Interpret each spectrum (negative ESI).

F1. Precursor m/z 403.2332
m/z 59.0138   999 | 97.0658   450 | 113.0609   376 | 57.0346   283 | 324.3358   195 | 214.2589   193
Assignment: Composition C20H35O8-; not identified further. Elutes at 8.1 min. CE 30.
Fragment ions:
57.0346: C3H5O-
59.0138: C2H3O2-
97.0658: C6H9O-
113.0609: C6H9O2-

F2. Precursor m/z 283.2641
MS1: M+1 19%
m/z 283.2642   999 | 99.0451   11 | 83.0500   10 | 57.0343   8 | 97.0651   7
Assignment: Composition C18H35O2-; not identified further. May be an in-source fragment. Elutes at 8.1 min. CE 30.
Fragment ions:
57.0343: C3H5O-
83.0500: C5H7O-
97.0651: C6H9O-
99.0451: C5H7O2-
283.2642: C18H35O2- precursor

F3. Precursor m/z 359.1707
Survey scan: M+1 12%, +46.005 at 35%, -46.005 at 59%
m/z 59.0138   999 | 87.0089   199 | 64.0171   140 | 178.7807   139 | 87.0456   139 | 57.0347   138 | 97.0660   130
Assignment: Composition C17H27O8-; not identified further. Elutes at 8.1 min. CE 30.
Fragment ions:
57.0347: C3H5O-
59.0138: C2H3O2-
87.0089: C3H3O3-
87.0456: C4H7O2-
97.0660: C6H9O-

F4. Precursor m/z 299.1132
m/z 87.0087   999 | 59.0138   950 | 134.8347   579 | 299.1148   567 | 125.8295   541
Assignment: Composition C14H19O7-; not identified further. Elutes at 8.1 min. CE 30.
Fragment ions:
59.0138: C2H3O2-
87.0087: C3H3O3-
299.1148: C14H19O7- precursor

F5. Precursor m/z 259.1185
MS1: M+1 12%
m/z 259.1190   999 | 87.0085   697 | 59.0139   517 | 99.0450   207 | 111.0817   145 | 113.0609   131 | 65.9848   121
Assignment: Composition C12H19O6-; not identified further. Elutes at 8.1 min. CE 30.
Fragment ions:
59.0139: C2H3O2-
87.0085: C3H3O3-
99.0450: C5H7O2-
111.0817: C7H11O-
113.0609: C6H9O2-
259.1190: C12H19O6- precursor

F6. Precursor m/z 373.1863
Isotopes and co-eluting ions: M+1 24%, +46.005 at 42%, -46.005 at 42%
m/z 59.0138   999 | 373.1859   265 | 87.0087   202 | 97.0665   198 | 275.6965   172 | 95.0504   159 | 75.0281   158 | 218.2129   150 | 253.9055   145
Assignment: Composition C18H29O8-; not identified further. Elutes at 8.1 min. CE 30.
Fragment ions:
59.0138: C2H3O2-
87.0087: C3H3O3-
95.0504: C6H7O-
97.0665: C6H9O-
373.1859: C18H29O8- precursor

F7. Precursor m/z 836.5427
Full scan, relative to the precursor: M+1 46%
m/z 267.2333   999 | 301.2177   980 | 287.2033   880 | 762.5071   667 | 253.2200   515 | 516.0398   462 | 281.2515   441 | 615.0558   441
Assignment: Head-group and chain ions give phosphatidylcholine: PC 17:1_19:5, C44H76NO8P, [M+CH3COO]-. Elutes at 8.0 min. CE 30.
Fragment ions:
267.2333: C17H31O2-
301.2177: C20H29O2-
762.5071: C43H73NO8P- (loss of C3H6O2)

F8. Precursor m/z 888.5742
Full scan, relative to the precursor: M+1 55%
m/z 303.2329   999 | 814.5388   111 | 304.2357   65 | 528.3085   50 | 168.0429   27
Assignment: Lipid: PC 20:4_20:4 (C48H80NO8P, [M+CH3COO]-). Elutes at 8.1 min. CE 30.
Fragment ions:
303.2329: C20H31O2-
528.3085: C27H47NO7P-
814.5388: C47H77NO8P- (loss of C3H6O2)

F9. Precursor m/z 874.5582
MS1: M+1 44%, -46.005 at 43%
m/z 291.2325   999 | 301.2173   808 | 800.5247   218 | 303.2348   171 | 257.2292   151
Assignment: Head-group and chain ions give phosphatidylcholine: PC 19:3_20:5, C47H78NO8P, [M+CH3COO]-. Double-bond positions are not determined. Elutes at 8.1 min. CE 30.
Fragment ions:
291.2325: C19H31O2-
301.2173: C20H29O2-
800.5247: C46H75NO8P- (loss of C3H6O2)

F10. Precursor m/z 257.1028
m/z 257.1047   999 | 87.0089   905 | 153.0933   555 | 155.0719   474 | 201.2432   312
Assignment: Composition C12H17O6-; not identified further. Elutes at 8.1 min. CE 30.
Fragment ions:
87.0089: C3H3O3-
155.0719: C8H11O3-
257.1047: C12H17O6- precursor

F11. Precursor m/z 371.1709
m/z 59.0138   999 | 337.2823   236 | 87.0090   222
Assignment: Composition C18H27O8-; not identified further. Elutes at 8.1 min. CE 30.
Fragment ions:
59.0138: C2H3O2-
87.0090: C3H3O3-

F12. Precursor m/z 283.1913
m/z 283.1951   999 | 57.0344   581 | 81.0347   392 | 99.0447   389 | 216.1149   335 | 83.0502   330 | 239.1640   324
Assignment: Composition C16H27O4-; not identified further. Elutes at 8.1 min. CE 30.
Fragment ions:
57.0344: C3H5O-
81.0347: C5H5O-
83.0502: C5H7O-
99.0447: C5H7O2-

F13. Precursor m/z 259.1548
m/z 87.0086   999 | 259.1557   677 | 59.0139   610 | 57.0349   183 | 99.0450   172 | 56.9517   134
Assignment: Composition C13H23O5-; not identified further. Elutes at 8.1 min. CE 30.
Fragment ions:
57.0349: C3H5O-
59.0139: C2H3O2-
87.0086: C3H3O3-
99.0450: C5H7O2-
259.1557: C13H23O5- precursor

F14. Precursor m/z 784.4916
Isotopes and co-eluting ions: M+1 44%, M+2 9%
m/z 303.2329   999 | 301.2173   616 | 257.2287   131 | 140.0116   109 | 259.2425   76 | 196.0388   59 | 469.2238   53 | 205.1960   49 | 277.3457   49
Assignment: PE 20:4_20:5, C45H72NO8P, [M-H]-; phosphatidylethanolamine by its class-specific fragments. Double-bond positions are not determined. Elutes at 8.1 min. CE 30.
Fragment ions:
140.0116: C2H7NO4P-
196.0388: C5H11NO5P-
205.1960: C15H25-
259.2425: C19H31-
301.2173: C20H29O2-
303.2329: C20H31O2-

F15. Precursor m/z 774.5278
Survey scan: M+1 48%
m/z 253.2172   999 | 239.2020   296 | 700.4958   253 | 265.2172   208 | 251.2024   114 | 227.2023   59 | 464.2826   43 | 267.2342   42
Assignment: PC 15:1_16:1, C39H74NO8P, [M+CH3COO]-; phosphatidylcholine by its class-specific fragments. Elutes at 8.1 min. CE 30.
Fragment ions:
227.2023: C14H27O2-
239.2020: C15H27O2-
251.2024: C16H27O2-
253.2172: C16H29O2-
265.2172: C17H29O2-

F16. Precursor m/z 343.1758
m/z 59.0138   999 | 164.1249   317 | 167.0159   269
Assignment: Composition C17H27O7-; not identified further. Elutes at 8.0 min. CE 30.
Fragment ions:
59.0138: C2H3O2-

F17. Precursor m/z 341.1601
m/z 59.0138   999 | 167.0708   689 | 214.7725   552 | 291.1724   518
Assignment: Composition C17H25O7-; not identified further. Elutes at 8.1 min. CE 30.
Fragment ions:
59.0138: C2H3O2-
167.0708: C9H11O3-

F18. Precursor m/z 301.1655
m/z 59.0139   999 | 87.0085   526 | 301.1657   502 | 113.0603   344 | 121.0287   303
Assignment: Composition C15H25O6-; not identified further. Elutes at 8.1 min. CE 30.
Fragment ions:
59.0139: C2H3O2-
87.0085: C3H3O3-
113.0603: C6H9O2-
121.0287: C7H5O2-
301.1657: C15H25O6- precursor

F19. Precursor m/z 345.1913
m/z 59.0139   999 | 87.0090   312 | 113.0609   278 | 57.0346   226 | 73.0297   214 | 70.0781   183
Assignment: Composition C17H29O7-; not identified further. Elutes at 8.1 min. CE 30.
Fragment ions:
57.0346: C3H5O-
59.0139: C2H3O2-
73.0297: C3H5O2-
87.0090: C3H3O3-
113.0609: C6H9O2-

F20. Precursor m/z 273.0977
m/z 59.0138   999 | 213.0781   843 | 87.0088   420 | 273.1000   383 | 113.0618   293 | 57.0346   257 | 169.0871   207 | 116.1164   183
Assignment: Composition C12H17O7-; not identified further. Elutes at 8.1 min. CE 30.
Fragment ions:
57.0346: C3H5O-
59.0138: C2H3O2-
87.0088: C3H3O3-
113.0618: C6H9O2-
169.0871: C9H13O3-
273.1000: C12H17O7- precursor

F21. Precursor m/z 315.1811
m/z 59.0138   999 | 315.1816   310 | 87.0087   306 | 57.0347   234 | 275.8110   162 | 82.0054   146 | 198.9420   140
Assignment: Composition C16H27O6-; not identified further. Elutes at 8.0 min. CE 30.
Fragment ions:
57.0347: C3H5O-
59.0138: C2H3O2-
82.0054: C4H2O2-•
87.0087: C3H3O3-
315.1816: C16H27O6- precursor

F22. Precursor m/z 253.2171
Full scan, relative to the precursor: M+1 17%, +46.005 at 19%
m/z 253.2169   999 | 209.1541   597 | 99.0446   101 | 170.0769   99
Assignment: Composition C16H29O2-; not identified further. May be an in-source fragment. Elutes at 8.1 min. CE 30.
Fragment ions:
99.0446: C5H7O2-
209.1541: C13H21O2- (loss of C3H8)
253.2169: C16H29O2- precursor

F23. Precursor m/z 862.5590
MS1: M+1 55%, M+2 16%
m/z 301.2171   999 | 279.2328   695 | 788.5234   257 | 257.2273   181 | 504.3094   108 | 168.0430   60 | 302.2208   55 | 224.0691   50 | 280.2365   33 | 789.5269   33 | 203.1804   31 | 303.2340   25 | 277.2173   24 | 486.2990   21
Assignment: phosphatidylcholine; PC 18:2_20:5; C46H78NO8P; [M+CH3COO]-. Chain lengths come from the fragments; sn-positions and double-bond positions are open. Elutes at 8.1 min. CE 30.
Fragment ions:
168.0430: C4H11NO4P-
224.0691: C7H15NO5P-
257.2273: C19H29-
279.2328: C18H31O2-
301.2171: C20H29O2-
504.3094: C25H47NO7P-
788.5234: C45H75NO8P- (loss of C3H6O2)

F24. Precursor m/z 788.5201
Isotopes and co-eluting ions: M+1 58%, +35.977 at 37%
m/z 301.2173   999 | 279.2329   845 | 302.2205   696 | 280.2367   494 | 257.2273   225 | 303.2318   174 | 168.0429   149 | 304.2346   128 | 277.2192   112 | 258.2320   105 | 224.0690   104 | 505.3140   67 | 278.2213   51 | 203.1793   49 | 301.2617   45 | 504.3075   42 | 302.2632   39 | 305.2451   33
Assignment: Likely formula C45H76NO8P ([M-H]-, ion C45H75NO8P-). Class: Glycerophospholipids. Elutes at 8.1 min. CE 30.
Fragment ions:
168.0429: C4H11NO4P-
224.0690: C7H15NO5P-
257.2273: C19H29-
279.2329: C18H31O2-
301.2173: C20H29O2-
Chance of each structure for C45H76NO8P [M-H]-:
CCC=CCC=CCC=CCC=CCC=CCCCC(=O)OC(COC(=O)CCCCCCCC=CCC=CCCCCC)COP(=O)(O)OCCN(C)C (0.30)
CCC=CCC=CCC=CCC=CCC=CCCCC(=O)OCC(COP(=O)(O)OCCN(C)C)OC(=O)CCCCCCCC=CCC=CCCCCC (0.27)
none of these (0.43)

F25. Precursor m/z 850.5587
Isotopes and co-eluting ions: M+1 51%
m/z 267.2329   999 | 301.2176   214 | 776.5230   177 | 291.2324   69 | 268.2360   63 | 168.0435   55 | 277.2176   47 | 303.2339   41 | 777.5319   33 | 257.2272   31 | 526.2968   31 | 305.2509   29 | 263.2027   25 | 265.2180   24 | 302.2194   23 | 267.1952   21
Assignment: phosphatidylcholine; PC 17:1_20:5; C45H78NO8P; [M+CH3COO]-. Elutes at 8.1 min. CE 30.
Fragment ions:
168.0435: C4H11NO4P-
267.2329: C17H31O2-
277.2176: C18H29O2-
291.2324: C19H31O2-
301.2176: C20H29O2-
776.5230: C44H75NO8P- (loss of C3H6O2)

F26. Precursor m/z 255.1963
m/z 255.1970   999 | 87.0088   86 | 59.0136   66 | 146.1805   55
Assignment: Composition C15H27O3-; not identified further. Elutes at 8.1 min. CE 30.
Fragment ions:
59.0136: C2H3O2-
87.0088: C3H3O3-
255.1970: C15H27O3- precursor

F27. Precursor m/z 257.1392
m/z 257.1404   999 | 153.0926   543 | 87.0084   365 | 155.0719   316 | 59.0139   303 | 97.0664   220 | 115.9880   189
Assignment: Composition C13H21O5-; not identified further. Elutes at 8.1 min. CE 30.
Fragment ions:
59.0139: C2H3O2-
87.0084: C3H3O3-
97.0664: C6H9O-
153.0926: C9H13O2-
155.0719: C8H11O3-
257.1404: C13H21O5- precursor

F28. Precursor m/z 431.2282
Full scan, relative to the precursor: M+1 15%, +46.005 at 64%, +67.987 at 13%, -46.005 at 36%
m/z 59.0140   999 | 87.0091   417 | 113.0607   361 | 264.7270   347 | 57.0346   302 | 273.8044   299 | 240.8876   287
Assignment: Composition C21H35O9-; not identified further. Elutes at 8.1 min. CE 30.
Fragment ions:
57.0346: C3H5O-
59.0140: C2H3O2-
87.0091: C3H3O3-
113.0607: C6H9O2-

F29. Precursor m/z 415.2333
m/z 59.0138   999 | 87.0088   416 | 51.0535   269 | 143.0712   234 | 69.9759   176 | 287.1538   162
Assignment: Composition C21H35O8-; not identified further. Elutes at 8.1 min. CE 30.
Fragment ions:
59.0138: C2H3O2-
87.0088: C3H3O3-
143.0712: C7H11O3-

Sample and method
Species: Caenorhabditis elegans
Mass spectrometer: Thermo Orbitrap ID-X Tribrid
Study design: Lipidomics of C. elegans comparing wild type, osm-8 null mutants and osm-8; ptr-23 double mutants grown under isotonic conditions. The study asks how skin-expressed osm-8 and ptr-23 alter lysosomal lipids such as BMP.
Sample metadata: medium: NGM plates with OP50, 51 mM NaCl; material: whole worms (day 1 adults); time: day 1 adult; genotype: wild type; method: negative mode lipidomics, C18
Project: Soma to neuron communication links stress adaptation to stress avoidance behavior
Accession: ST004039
